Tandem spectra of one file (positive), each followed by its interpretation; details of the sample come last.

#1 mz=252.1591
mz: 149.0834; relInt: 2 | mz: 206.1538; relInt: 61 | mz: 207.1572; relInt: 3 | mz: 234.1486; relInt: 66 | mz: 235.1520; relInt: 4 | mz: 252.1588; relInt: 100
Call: C14H22NO3+; most likely C14H21NO3 as [M+H]+. No structure assigned. (p = 0.93). Elutes at 2.2 min.
Structure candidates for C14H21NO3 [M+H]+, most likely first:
  CC(C)CC(NCCc1ccc(O)cc1)C(=O)O: 0.10
  8-(5-hydroxy-6-methyl-2-pyridinyl)octanoic acid, Cc1nc(CCCCCCCC(=O)O)ccc1O: 0.06
  2-[(2-hydroxy-2-phenylethyl)amino]-4-methylpentanoic acid, CC(C)CC(NCC(O)c1ccccc1)C(=O)O: 0.05
  none of these: 0.79
Annotated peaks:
  m/z 252.1588 C14H22NO3+ (precursor)
  m/z 234.1486 C14H20NO2+
  m/z 206.1538 C13H20NO+

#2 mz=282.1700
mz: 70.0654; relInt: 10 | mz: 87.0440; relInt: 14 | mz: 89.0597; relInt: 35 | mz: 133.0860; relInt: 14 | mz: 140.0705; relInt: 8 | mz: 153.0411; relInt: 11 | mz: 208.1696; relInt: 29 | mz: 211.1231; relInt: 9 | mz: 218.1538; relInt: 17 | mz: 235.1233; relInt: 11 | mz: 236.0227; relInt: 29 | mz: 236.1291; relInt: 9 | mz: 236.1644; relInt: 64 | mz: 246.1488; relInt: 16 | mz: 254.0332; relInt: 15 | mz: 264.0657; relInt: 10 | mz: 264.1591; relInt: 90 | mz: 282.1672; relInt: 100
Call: Unknown. Elutes at 2.2 min.

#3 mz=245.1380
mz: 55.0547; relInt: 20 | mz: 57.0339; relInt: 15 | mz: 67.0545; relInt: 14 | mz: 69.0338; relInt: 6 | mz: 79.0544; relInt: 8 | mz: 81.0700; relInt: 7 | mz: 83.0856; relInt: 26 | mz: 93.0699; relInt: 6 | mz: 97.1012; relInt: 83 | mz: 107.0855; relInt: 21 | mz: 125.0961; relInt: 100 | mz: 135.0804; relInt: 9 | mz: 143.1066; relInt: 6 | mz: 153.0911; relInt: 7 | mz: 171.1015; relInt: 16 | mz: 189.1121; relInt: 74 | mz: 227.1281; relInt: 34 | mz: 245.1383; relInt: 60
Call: Composition C12H21O5+; not identified further. (p = 1.00). Elutes at 2.2 min.
Annotated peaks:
  m/z 245.1383 C12H21O5+ (precursor)
  m/z 227.1281 C12H19O4+
  m/z 189.1121 C9H17O4+
  m/z 171.1015 C9H15O3+
  m/z 153.0911 C9H13O2+
  m/z 143.1066 C8H15O2+
  m/z 135.0804 C9H11O+
  m/z 125.0961 C8H13O+
  m/z 107.0855 C8H11+
  m/z 97.1012 C7H13+
  m/z 93.0699 C7H9+
  m/z 83.0856 C6H11+
  m/z 81.0700 C6H9+
  m/z 79.0544 C6H7+
  m/z 69.0338 C4H5O+
  m/z 67.0545 C5H7+
  m/z 57.0339 C3H5O+
  m/z 55.0547 C4H7+

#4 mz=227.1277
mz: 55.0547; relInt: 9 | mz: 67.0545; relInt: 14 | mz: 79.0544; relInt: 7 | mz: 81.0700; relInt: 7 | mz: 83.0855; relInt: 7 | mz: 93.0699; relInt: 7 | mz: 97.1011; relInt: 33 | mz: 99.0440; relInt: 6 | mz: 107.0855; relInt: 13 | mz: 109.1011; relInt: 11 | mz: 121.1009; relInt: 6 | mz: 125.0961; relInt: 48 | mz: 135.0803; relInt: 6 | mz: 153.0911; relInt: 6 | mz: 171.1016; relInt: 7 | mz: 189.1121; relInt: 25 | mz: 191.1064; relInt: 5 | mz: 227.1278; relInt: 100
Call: Composition C12H19O4+; not identified further. (p = 1.00). Elutes at 2.2 min.
Annotated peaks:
  m/z 227.1278 C12H19O4+ (precursor)
  m/z 191.1064 C12H15O2+
  m/z 189.1121 C9H17O4+
  m/z 171.1016 C9H15O3+
  m/z 153.0911 C9H13O2+
  m/z 135.0803 C9H11O+
  m/z 125.0961 C8H13O+
  m/z 121.1009 C9H13+
  m/z 109.1011 C8H13+
  m/z 107.0855 C8H11+
  m/z 99.0440 C5H7O2+
  m/z 97.1011 C7H13+
  m/z 93.0699 C7H9+
  m/z 83.0855 C6H11+
  m/z 81.0700 C6H9+
  m/z 79.0544 C6H7+
  m/z 67.0545 C5H7+
  m/z 55.0547 C4H7+

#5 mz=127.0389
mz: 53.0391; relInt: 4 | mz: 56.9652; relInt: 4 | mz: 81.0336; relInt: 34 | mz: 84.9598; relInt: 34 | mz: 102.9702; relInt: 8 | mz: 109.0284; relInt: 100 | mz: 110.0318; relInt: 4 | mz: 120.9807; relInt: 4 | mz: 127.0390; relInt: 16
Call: Composition C6H7O3+; not identified further. (p = 1.00). Elutes at 2.3 min.
Annotated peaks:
  m/z 127.0390 C6H7O3+ (precursor)
  m/z 109.0284 C6H5O2+
  m/z 81.0336 C5H5O+

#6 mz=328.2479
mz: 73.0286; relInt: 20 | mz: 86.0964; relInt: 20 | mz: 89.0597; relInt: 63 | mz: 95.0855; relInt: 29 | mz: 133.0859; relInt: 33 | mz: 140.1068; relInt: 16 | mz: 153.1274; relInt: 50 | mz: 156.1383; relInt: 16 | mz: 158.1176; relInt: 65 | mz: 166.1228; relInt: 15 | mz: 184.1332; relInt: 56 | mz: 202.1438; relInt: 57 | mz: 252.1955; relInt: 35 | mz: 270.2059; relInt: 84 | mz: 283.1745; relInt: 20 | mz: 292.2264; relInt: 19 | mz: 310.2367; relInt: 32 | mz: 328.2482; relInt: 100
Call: Composition C18H34NO4+; not identified further. (p = 0.99). Elutes at 2.4 min.
Annotated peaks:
  m/z 328.2482 C18H34NO4+ (precursor)
  m/z 310.2367 C18H32NO3+
  m/z 292.2264 C18H30NO2+
  m/z 270.2059 C15H28NO3+
  m/z 252.1955 C15H26NO2+
  m/z 202.1438 C10H20NO3+
  m/z 184.1332 C10H18NO2+
  m/z 166.1228 C10H16NO+
  m/z 158.1176 C8H16NO2+
  m/z 156.1383 C9H18NO+
  m/z 153.1274 C10H17O+
  m/z 140.1068 C8H14NO+
  m/z 95.0855 C7H11+
  m/z 86.0964 C5H12N+
  m/z 73.0286 C3H5O2+

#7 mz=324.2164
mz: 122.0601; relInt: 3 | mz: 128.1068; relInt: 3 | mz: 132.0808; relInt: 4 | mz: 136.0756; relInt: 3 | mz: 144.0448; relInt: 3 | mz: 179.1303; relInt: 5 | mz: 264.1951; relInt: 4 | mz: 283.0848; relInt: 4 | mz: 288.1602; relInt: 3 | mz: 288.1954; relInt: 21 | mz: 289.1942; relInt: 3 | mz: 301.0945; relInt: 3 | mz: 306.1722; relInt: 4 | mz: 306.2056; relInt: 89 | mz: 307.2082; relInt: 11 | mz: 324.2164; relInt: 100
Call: C18H30NO4+; most likely C18H29NO4 as [M+H]+. No structure assigned. (p = 0.94). Elutes at 2.4 min.
Annotated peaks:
  m/z 324.2164 C18H30NO4+ (precursor)
  m/z 306.2056 C18H28NO3+
  m/z 288.1954 C18H26NO2+
  m/z 264.1951 C16H26NO2+
  m/z 132.0808 C9H10N+

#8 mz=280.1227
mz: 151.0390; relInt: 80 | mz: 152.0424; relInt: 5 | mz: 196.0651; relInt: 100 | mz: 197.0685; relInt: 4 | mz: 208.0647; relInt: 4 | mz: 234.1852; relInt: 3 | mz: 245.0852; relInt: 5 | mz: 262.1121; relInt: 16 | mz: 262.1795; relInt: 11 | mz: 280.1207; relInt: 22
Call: No annotation. Elutes at 2.6 min.

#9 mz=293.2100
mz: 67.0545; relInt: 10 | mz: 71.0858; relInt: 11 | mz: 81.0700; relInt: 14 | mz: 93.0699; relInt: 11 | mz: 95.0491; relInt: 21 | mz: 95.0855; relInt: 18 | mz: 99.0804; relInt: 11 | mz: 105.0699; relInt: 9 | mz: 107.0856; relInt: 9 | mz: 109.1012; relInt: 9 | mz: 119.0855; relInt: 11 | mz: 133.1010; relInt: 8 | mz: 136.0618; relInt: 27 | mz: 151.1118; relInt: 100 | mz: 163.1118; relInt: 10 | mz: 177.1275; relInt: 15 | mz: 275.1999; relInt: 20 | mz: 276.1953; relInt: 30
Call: No confident match or formula. Elutes at 2.6 min.

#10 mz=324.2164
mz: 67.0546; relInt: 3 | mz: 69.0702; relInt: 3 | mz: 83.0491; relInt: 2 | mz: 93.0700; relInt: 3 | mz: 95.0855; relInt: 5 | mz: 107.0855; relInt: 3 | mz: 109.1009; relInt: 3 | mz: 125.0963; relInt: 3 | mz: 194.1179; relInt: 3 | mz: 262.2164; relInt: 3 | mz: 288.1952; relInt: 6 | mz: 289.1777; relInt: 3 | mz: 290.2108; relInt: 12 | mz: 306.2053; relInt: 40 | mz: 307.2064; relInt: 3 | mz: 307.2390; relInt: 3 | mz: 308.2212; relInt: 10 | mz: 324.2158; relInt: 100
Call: Composition C18H30NO4+; not identified further. (p = 0.98). Elutes at 2.8 min.
Annotated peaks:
  m/z 324.2158 C18H30NO4+ (precursor)
  m/z 306.2053 C18H28NO3+
  m/z 288.1952 C18H26NO2+
  m/z 262.2164 C17H28NO+
  m/z 194.1179 C11H16NO2+
  m/z 125.0963 C8H13O+
  m/z 109.1009 C8H13+
  m/z 107.0855 C8H11+
  m/z 95.0855 C7H11+
  m/z 93.0700 C7H9+
  m/z 83.0491 C5H7O+
  m/z 69.0702 C5H9+
  m/z 67.0546 C5H7+

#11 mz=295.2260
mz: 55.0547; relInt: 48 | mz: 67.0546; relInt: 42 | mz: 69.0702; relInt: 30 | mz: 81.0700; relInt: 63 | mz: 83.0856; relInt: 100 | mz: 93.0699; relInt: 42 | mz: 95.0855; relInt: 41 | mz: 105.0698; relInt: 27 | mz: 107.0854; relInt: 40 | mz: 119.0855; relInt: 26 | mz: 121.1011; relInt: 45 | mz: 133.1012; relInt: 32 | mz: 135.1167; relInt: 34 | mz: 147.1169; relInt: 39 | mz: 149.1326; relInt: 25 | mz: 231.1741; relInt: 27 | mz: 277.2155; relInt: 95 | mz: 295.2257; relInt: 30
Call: Composition C18H31O3+; not identified further. (p = 1.00). Elutes at 2.8 min.
Annotated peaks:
  m/z 295.2257 C18H31O3+ (precursor)
  m/z 277.2155 C18H29O2+
  m/z 231.1741 C16H23O+
  m/z 149.1326 C11H17+
  m/z 147.1169 C11H15+
  m/z 135.1167 C10H15+
  m/z 133.1012 C10H13+
  m/z 121.1011 C9H13+
  m/z 119.0855 C9H11+
  m/z 107.0854 C8H11+
  m/z 105.0698 C8H9+
  m/z 95.0855 C7H11+
  m/z 93.0699 C7H9+
  m/z 83.0856 C6H11+
  m/z 81.0700 C6H9+
  m/z 69.0702 C5H9+
  m/z 67.0546 C5H7+
  m/z 55.0547 C4H7+

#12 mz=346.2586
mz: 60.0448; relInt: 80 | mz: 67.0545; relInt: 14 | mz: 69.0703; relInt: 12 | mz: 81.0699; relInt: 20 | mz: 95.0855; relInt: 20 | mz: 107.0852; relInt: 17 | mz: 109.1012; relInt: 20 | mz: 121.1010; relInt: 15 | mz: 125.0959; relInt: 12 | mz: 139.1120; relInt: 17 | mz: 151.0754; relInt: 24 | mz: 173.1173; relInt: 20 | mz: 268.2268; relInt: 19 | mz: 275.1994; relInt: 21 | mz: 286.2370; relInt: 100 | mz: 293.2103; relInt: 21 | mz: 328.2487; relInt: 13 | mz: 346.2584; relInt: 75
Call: Composition C18H36NO5+; not identified further. (p = 0.99). Elutes at 2.8 min.
Structure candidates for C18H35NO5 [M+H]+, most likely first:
  CC1NC(CCC(O)CCCCCCC(O)CC(=O)O)CCC1O: 0.05
  none of these: 0.95
Annotated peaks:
  m/z 346.2584 C18H36NO5+ (precursor)
  m/z 328.2487 C18H34NO4+
  m/z 293.2103 C18H29O3+
  m/z 286.2370 C16H32NO3+
  m/z 275.1994 C18H27O2+
  m/z 268.2268 C16H30NO2+
  m/z 173.1173 C9H17O3+
  m/z 151.0754 C9H11O2+
  m/z 139.1120 C9H15O+
  m/z 125.0959 C8H13O+
  m/z 121.1010 C9H13+
  m/z 109.1012 C8H13+
  m/z 107.0852 C8H11+
  m/z 95.0855 C7H11+
  m/z 81.0699 C6H9+
  m/z 69.0703 C5H9+
  m/z 67.0545 C5H7+
  m/z 60.0448 C2H6NO+

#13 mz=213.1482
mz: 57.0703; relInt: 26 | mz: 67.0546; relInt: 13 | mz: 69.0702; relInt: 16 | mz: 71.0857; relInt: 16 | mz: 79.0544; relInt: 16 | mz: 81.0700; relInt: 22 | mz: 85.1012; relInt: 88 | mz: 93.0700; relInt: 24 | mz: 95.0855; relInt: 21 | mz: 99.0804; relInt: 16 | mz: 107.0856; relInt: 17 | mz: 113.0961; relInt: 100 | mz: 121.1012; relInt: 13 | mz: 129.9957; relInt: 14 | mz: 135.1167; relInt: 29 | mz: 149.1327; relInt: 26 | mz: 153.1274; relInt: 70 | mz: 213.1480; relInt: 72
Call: Composition C12H21O3+; not identified further. (p = 0.99). Elutes at 2.9 min.
Annotated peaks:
  m/z 213.1480 C12H21O3+ (precursor)
  m/z 153.1274 C10H17O+
  m/z 149.1327 C11H17+
  m/z 135.1167 C10H15+
  m/z 121.1012 C9H13+
  m/z 113.0961 C7H13O+
  m/z 107.0856 C8H11+
  m/z 99.0804 C6H11O+
  m/z 95.0855 C7H11+
  m/z 93.0700 C7H9+
  m/z 85.1012 C6H13+
  m/z 81.0700 C6H9+
  m/z 79.0544 C6H7+
  m/z 71.0857 C5H11+
  m/z 69.0702 C5H9+
  m/z 67.0546 C5H7+
  m/z 57.0703 C4H9+

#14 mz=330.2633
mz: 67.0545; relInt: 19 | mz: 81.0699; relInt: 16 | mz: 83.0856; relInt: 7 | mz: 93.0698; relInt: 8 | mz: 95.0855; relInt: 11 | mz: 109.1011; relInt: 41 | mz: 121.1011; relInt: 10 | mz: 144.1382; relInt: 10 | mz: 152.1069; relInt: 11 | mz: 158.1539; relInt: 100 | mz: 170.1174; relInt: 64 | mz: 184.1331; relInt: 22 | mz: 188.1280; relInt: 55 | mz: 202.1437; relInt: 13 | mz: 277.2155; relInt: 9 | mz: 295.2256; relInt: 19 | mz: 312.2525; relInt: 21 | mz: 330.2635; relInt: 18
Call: C18H36NO4+; most likely C18H35NO4 as [M+H]+. No structure assigned. (p = 0.76). Elutes at 2.9 min.
Annotated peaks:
  m/z 330.2635 C18H36NO4+ (precursor)
  m/z 312.2525 C18H34NO3+
  m/z 295.2256 C18H31O3+
  m/z 277.2155 C18H29O2+
  m/z 202.1437 C10H20NO3+
  m/z 188.1280 C9H18NO3+
  m/z 184.1331 C10H18NO2+
  m/z 170.1174 C9H16NO2+
  m/z 158.1539 C9H20NO+
  m/z 152.1069 C9H14NO+
  m/z 144.1382 C8H18NO+
  m/z 121.1011 C9H13+
  m/z 109.1011 C8H13+
  m/z 95.0855 C7H11+
  m/z 93.0698 C7H9+
  m/z 83.0856 C6H11+
  m/z 81.0699 C6H9+
  m/z 67.0545 C5H7+

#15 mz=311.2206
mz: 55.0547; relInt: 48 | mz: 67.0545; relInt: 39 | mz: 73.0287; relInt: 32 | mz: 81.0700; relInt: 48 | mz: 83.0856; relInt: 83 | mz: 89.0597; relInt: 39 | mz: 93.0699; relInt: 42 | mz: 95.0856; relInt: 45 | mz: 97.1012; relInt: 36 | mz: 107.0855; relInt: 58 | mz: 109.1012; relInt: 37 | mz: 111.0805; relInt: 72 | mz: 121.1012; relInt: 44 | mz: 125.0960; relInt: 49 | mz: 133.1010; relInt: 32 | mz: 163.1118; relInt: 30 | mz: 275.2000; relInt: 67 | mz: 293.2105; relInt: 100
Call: Composition C18H31O4+; not identified further. (p = 1.00). Elutes at 3.0 min.
Annotated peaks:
  m/z 293.2105 C18H29O3+
  m/z 275.2000 C18H27O2+
  m/z 163.1118 C11H15O+
  m/z 133.1010 C10H13+
  m/z 125.0960 C8H13O+
  m/z 121.1012 C9H13+
  m/z 111.0805 C7H11O+
  m/z 109.1012 C8H13+
  m/z 107.0855 C8H11+
  m/z 97.1012 C7H13+
  m/z 95.0856 C7H11+
  m/z 93.0699 C7H9+
  m/z 83.0856 C6H11+
  m/z 81.0700 C6H9+
  m/z 73.0287 C3H5O2+
  m/z 67.0545 C5H7+
  m/z 55.0547 C4H7+

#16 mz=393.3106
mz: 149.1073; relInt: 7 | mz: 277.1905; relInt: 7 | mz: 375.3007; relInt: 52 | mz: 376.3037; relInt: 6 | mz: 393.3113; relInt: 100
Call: Composition C23H41N2O3+; not identified further. (p = 0.99). Elutes at 3.1 min.
Annotated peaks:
  m/z 393.3113 C23H41N2O3+ (precursor)
  m/z 375.3007 C23H39N2O2+
  m/z 277.1905 C16H25N2O2+
  m/z 149.1073 C9H13N2+

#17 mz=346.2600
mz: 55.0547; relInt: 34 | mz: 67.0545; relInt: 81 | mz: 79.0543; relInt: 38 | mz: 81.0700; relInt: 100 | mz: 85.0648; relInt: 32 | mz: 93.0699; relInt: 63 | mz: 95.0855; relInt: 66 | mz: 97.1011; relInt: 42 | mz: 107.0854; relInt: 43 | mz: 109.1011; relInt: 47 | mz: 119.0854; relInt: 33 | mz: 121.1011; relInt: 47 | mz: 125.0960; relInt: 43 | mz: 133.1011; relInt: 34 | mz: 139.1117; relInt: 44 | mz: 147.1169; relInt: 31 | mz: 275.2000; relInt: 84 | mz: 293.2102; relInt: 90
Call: C18H36NO5+; most likely C18H32O5 as [M+NH4]+. No structure assigned. (p = 0.98). Elutes at 3.1 min.
Annotated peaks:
  m/z 293.2102 C18H29O3+
  m/z 275.2000 C18H27O2+
  m/z 147.1169 C11H15+
  m/z 139.1117 C9H15O+
  m/z 133.1011 C10H13+
  m/z 125.0960 C8H13O+
  m/z 121.1011 C9H13+
  m/z 119.0854 C9H11+
  m/z 109.1011 C8H13+
  m/z 107.0854 C8H11+
  m/z 97.1011 C7H13+
  m/z 95.0855 C7H11+
  m/z 93.0699 C7H9+
  m/z 85.0648 C5H9O+
  m/z 81.0700 C6H9+
  m/z 79.0543 C6H7+
  m/z 67.0545 C5H7+
  m/z 55.0547 C4H7+

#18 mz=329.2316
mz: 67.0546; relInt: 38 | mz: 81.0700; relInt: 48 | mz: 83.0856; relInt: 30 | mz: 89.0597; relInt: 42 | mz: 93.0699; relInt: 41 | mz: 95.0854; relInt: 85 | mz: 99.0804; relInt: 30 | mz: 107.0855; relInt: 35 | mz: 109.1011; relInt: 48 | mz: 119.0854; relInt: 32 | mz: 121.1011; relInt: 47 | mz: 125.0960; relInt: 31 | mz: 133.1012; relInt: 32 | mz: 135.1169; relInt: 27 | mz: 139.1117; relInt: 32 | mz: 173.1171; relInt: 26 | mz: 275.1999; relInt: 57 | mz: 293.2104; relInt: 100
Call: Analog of FA 18:1;O2; mass difference +13.9793, +O -H2. Likely C18H32O5, observed as [M+H]+. The link is tentative. Elutes at 3.1 min.
Annotated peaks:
  m/z 293.2104 C18H29O3+
  m/z 275.1999 C18H27O2+
  m/z 139.1117 C9H15O+
  m/z 135.1169 C10H15+
  m/z 125.0960 C8H13O+
  m/z 121.1011 C9H13+
  m/z 119.0854 C9H11+
  m/z 109.1011 C8H13+
  m/z 107.0855 C8H11+
  m/z 95.0854 C7H11+
  m/z 93.0699 C7H9+
  m/z 83.0856 C6H11+
  m/z 81.0700 C6H9+
  m/z 67.0546 C5H7+

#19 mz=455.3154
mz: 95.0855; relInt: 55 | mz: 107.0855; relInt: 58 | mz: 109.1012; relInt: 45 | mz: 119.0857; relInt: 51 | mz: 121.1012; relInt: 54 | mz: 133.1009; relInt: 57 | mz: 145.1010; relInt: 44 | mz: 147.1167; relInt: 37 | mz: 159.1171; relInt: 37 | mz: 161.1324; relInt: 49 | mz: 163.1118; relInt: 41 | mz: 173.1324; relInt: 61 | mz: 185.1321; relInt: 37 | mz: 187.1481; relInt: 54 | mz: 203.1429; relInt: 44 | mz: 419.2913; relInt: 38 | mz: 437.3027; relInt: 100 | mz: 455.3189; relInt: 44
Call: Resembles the [M+H-H2O]+ spectrum of Asiatic Acid (CC1CCC2(C(=O)O)CCC3(C)C(=CCC4C5(C)CC(O)C(O)C(C)(CO)C5CCC43C)C2C1C, m/z 471.3469); the precursor differs by -CH4. Ion formula C29H43O4+. The scaffold is a hypothesis. Elutes at 3.1 min.
Annotated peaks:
  m/z 455.3189 C29H43O4+ (precursor)
  m/z 437.3027 C29H41O3+
  m/z 203.1429 C14H19O+
  m/z 187.1481 C14H19+
  m/z 185.1321 C14H17+
  m/z 173.1324 C13H17+
  m/z 161.1324 C12H17+
  m/z 159.1171 C12H15+
  m/z 147.1167 C11H15+
  m/z 145.1010 C11H13+
  m/z 133.1009 C10H13+
  m/z 121.1012 C9H13+
  m/z 119.0857 C9H11+
  m/z 109.1012 C8H13+
  m/z 107.0855 C8H11+
  m/z 95.0855 C7H11+

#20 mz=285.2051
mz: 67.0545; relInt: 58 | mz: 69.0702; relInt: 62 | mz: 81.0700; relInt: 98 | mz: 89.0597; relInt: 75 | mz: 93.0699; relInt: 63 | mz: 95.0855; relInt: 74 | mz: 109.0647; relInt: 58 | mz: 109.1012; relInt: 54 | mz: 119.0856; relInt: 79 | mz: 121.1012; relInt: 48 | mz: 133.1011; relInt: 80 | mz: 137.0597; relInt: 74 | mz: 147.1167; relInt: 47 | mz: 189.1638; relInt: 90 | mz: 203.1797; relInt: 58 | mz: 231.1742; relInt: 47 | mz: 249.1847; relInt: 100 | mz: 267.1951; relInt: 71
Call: Composition C16H29O4+; not identified further. (p = 1.00). Elutes at 3.2 min.
Annotated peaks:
  m/z 267.1951 C16H27O3+
  m/z 249.1847 C16H25O2+
  m/z 231.1742 C16H23O+
  m/z 203.1797 C15H23+
  m/z 189.1638 C14H21+
  m/z 147.1167 C11H15+
  m/z 137.0597 C8H9O2+
  m/z 133.1011 C10H13+
  m/z 121.1012 C9H13+
  m/z 119.0856 C9H11+
  m/z 109.1012 C8H13+
  m/z 109.0647 C7H9O+
  m/z 95.0855 C7H11+
  m/z 93.0699 C7H9+
  m/z 81.0700 C6H9+
  m/z 69.0702 C5H9+
  m/z 67.0545 C5H7+

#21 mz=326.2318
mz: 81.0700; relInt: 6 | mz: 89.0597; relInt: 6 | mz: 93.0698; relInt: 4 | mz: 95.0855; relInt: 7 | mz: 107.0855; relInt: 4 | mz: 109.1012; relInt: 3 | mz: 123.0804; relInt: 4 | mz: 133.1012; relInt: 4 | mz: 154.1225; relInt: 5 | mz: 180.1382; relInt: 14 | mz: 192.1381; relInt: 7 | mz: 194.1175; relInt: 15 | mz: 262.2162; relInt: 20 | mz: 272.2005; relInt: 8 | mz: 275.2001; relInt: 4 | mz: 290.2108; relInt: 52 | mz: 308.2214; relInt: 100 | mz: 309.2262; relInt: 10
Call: C18H32NO4+; most likely C18H31NO4 as [M+H]+. No structure assigned. (p = 0.93). Elutes at 3.2 min.
Annotated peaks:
  m/z 308.2214 C18H30NO3+
  m/z 290.2108 C18H28NO2+
  m/z 272.2005 C18H26NO+
  m/z 262.2162 C17H28NO+
  m/z 194.1175 C11H16NO2+
  m/z 192.1381 C12H18NO+
  m/z 180.1382 C11H18NO+
  m/z 154.1225 C9H16NO+
  m/z 133.1012 C10H13+
  m/z 123.0804 C8H11O+
  m/z 95.0855 C7H11+
  m/z 81.0700 C6H9+

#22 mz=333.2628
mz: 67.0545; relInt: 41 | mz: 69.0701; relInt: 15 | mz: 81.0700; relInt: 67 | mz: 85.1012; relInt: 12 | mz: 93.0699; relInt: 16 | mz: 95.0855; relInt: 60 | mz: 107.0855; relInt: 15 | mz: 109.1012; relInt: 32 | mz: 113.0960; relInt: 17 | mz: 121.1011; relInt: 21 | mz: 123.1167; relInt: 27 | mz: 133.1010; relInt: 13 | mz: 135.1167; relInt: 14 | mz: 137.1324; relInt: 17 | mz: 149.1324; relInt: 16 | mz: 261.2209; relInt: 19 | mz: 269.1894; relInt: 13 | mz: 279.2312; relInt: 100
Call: C18H37O5+; most likely C18H36O5 as [M+H]+. No structure assigned. Likely class: Fatty Acyls. (p = 0.98). Elutes at 3.2 min.
Structure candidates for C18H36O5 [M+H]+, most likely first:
  CCCCCC(O)C(O)CC(O)CCCCCCCCC(=O)O (in silico): 0.05
  9,10,13-trihydroxystearic acid, CCCCCC(O)CCC(O)C(O)CCCCCCCC(=O)O: 0.04
  9,12,13-trihydroxyoctadecanoic acid, CCCCCC(O)C(O)CCC(O)CCCCCCCC(=O)O (in silico): 0.03
  none of these: 0.88
Annotated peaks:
  m/z 279.2312 C18H31O2+
  m/z 261.2209 C18H29O+
  m/z 149.1324 C11H17+
  m/z 137.1324 C10H17+
  m/z 135.1167 C10H15+
  m/z 133.1010 C10H13+
  m/z 123.1167 C9H15+
  m/z 121.1011 C9H13+
  m/z 113.0960 C7H13O+
  m/z 109.1012 C8H13+
  m/z 107.0855 C8H11+
  m/z 95.0855 C7H11+
  m/z 93.0699 C7H9+
  m/z 85.1012 C6H13+
  m/z 81.0700 C6H9+
  m/z 69.0701 C5H9+
  m/z 67.0545 C5H7+

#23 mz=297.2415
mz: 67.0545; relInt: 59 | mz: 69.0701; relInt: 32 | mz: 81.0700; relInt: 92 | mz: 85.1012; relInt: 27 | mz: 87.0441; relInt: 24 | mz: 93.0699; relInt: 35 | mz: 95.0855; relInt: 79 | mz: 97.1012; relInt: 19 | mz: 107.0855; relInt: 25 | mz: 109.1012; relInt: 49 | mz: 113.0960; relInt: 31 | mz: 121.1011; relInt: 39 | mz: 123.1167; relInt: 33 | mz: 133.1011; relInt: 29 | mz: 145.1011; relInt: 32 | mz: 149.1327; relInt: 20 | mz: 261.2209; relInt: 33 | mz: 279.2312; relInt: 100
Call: Composition C18H33O3+; not identified further. (p = 1.00). Elutes at 3.2 min.
Annotated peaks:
  m/z 279.2312 C18H31O2+
  m/z 261.2209 C18H29O+
  m/z 149.1327 C11H17+
  m/z 145.1011 C11H13+
  m/z 133.1011 C10H13+
  m/z 123.1167 C9H15+
  m/z 121.1011 C9H13+
  m/z 113.0960 C7H13O+
  m/z 109.1012 C8H13+
  m/z 107.0855 C8H11+
  m/z 97.1012 C7H13+
  m/z 95.0855 C7H11+
  m/z 93.0699 C7H9+
  m/z 87.0441 C4H7O2+
  m/z 85.1012 C6H13+
  m/z 81.0700 C6H9+
  m/z 69.0701 C5H9+
  m/z 67.0545 C5H7+

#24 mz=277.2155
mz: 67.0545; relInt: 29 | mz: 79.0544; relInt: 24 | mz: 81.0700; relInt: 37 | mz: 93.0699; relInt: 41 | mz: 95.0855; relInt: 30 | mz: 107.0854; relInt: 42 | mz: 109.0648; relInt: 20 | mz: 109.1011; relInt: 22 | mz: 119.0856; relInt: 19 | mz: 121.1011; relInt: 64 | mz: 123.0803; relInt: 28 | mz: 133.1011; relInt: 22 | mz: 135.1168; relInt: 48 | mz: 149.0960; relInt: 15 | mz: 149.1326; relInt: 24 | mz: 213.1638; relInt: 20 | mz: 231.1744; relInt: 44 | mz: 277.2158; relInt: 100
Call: Composition C18H29O2+; not identified further. (p = 1.00). Elutes at 3.2 min.
Annotated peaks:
  m/z 277.2158 C18H29O2+ (precursor)
  m/z 231.1744 C16H23O+
  m/z 213.1638 C16H21+
  m/z 149.1326 C11H17+
  m/z 149.0960 C10H13O+
  m/z 135.1168 C10H15+
  m/z 133.1011 C10H13+
  m/z 123.0803 C8H11O+
  m/z 121.1011 C9H13+
  m/z 119.0856 C9H11+
  m/z 109.1011 C8H13+
  m/z 109.0648 C7H9O+
  m/z 107.0854 C8H11+
  m/z 95.0855 C7H11+
  m/z 93.0699 C7H9+
  m/z 81.0700 C6H9+
  m/z 79.0544 C6H7+
  m/z 67.0545 C5H7+

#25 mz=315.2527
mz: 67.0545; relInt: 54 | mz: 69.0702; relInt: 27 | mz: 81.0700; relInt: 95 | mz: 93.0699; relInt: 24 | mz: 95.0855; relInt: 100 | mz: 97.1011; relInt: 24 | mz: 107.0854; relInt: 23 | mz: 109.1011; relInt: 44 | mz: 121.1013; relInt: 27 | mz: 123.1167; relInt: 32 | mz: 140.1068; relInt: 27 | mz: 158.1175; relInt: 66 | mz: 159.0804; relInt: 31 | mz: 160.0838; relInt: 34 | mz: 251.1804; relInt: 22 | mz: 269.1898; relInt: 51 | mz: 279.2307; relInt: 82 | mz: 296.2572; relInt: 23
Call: C18H35O4+; most likely C18H34O4 as [M+H]+. No structure assigned. Likely class: Fatty Acyls. (p = 0.90). Elutes at 3.2 min.
Annotated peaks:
  m/z 279.2307 C18H31O2+
  m/z 123.1167 C9H15+
  m/z 121.1013 C9H13+
  m/z 109.1011 C8H13+
  m/z 107.0854 C8H11+
  m/z 97.1011 C7H13+
  m/z 95.0855 C7H11+
  m/z 93.0699 C7H9+
  m/z 81.0700 C6H9+
  m/z 69.0702 C5H9+
  m/z 67.0545 C5H7+

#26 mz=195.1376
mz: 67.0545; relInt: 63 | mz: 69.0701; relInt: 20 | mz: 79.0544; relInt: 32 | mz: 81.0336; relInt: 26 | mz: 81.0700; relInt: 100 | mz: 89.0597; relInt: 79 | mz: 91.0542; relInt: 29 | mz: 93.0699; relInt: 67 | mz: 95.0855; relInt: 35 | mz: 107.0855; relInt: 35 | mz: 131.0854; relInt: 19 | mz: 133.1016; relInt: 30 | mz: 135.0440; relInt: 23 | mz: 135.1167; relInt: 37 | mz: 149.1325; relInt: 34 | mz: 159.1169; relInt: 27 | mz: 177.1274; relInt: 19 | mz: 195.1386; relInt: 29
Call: Composition C12H19O2+; not identified further. (p = 1.00). Elutes at 3.2 min.
Annotated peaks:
  m/z 195.1386 C12H19O2+ (precursor)
  m/z 177.1274 C12H17O+
  m/z 159.1169 C12H15+
  m/z 149.1325 C11H17+
  m/z 135.1167 C10H15+
  m/z 133.1016 C10H13+
  m/z 131.0854 C10H11+
  m/z 107.0855 C8H11+
  m/z 95.0855 C7H11+
  m/z 93.0699 C7H9+
  m/z 91.0542 C7H7+
  m/z 81.0700 C6H9+
  m/z 81.0336 C5H5O+
  m/z 79.0544 C6H7+
  m/z 69.0701 C5H9+
  m/z 67.0545 C5H7+

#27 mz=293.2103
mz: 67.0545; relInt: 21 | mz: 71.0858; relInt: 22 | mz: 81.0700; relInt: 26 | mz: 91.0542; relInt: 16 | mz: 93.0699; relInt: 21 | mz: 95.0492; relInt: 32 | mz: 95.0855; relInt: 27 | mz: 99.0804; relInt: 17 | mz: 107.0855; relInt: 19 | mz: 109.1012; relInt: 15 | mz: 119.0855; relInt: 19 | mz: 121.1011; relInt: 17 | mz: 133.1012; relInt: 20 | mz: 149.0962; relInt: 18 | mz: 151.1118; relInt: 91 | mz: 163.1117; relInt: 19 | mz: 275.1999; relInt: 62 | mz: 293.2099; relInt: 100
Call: Composition C18H29O3+; not identified further. (p = 1.00). Elutes at 3.3 min.
Annotated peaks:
  m/z 293.2099 C18H29O3+ (precursor)
  m/z 275.1999 C18H27O2+
  m/z 163.1117 C11H15O+
  m/z 151.1118 C10H15O+
  m/z 149.0962 C10H13O+
  m/z 133.1012 C10H13+
  m/z 121.1011 C9H13+
  m/z 119.0855 C9H11+
  m/z 109.1012 C8H13+
  m/z 107.0855 C8H11+
  m/z 99.0804 C6H11O+
  m/z 95.0855 C7H11+
  m/z 95.0492 C6H7O+
  m/z 93.0699 C7H9+
  m/z 91.0542 C7H7+
  m/z 81.0700 C6H9+
  m/z 71.0858 C5H11+
  m/z 67.0545 C5H7+

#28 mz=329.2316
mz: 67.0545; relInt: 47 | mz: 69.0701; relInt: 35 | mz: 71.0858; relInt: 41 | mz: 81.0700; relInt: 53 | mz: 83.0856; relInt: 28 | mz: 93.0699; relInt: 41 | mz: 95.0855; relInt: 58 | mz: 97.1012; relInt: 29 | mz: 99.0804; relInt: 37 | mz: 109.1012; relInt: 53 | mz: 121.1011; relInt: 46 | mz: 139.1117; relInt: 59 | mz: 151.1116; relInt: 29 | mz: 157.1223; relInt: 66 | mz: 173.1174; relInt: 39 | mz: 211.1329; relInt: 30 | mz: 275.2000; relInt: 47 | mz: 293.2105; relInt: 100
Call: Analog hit: FA 18:3;O | [M+H]+ | delta +34.0055 | +H2O2. So [M+H]+ of C18H32O5. The link is tentative. Elutes at 3.3 min.
Annotated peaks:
  m/z 157.1223 C9H17O2+
  m/z 151.1116 C10H15O+
  m/z 121.1011 C9H13+
  m/z 109.1012 C8H13+
  m/z 99.0804 C6H11O+
  m/z 97.1012 C7H13+
  m/z 95.0855 C7H11+
  m/z 93.0699 C7H9+
  m/z 83.0856 C6H11+
  m/z 81.0700 C6H9+
  m/z 71.0858 C5H11+
  m/z 69.0701 C5H9+
  m/z 67.0545 C5H7+

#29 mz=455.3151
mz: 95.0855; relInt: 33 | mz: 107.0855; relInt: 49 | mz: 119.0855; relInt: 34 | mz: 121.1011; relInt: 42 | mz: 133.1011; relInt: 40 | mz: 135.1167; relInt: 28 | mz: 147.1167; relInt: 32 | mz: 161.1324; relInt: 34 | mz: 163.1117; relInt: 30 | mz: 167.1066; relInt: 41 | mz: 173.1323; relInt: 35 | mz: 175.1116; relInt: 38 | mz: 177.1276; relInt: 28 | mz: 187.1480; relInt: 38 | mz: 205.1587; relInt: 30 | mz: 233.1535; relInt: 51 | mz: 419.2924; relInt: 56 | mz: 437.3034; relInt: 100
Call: Composition C29H43O4+; not identified further. (p = 0.99). Elutes at 3.3 min.
Annotated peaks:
  m/z 437.3034 C29H41O3+
  m/z 419.2924 C29H39O2+
  m/z 233.1535 C15H21O2+
  m/z 205.1587 C14H21O+
  m/z 187.1480 C14H19+
  m/z 177.1276 C12H17O+
  m/z 175.1116 C12H15O+
  m/z 173.1323 C13H17+
  m/z 167.1066 C10H15O2+
  m/z 163.1117 C11H15O+
  m/z 161.1324 C12H17+
  m/z 147.1167 C11H15+
  m/z 135.1167 C10H15+
  m/z 133.1011 C10H13+
  m/z 121.1011 C9H13+
  m/z 119.0855 C9H11+
  m/z 107.0855 C8H11+
  m/z 95.0855 C7H11+

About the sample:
Source given for the study: environmental samples
Acquired on: Q Exactive
Study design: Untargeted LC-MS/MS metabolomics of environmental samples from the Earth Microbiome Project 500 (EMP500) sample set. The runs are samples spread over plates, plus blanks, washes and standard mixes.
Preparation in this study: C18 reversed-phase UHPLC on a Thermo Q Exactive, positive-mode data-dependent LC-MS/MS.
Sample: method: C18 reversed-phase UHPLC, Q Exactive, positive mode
Title: EMP 500 Metabolomics
Tags: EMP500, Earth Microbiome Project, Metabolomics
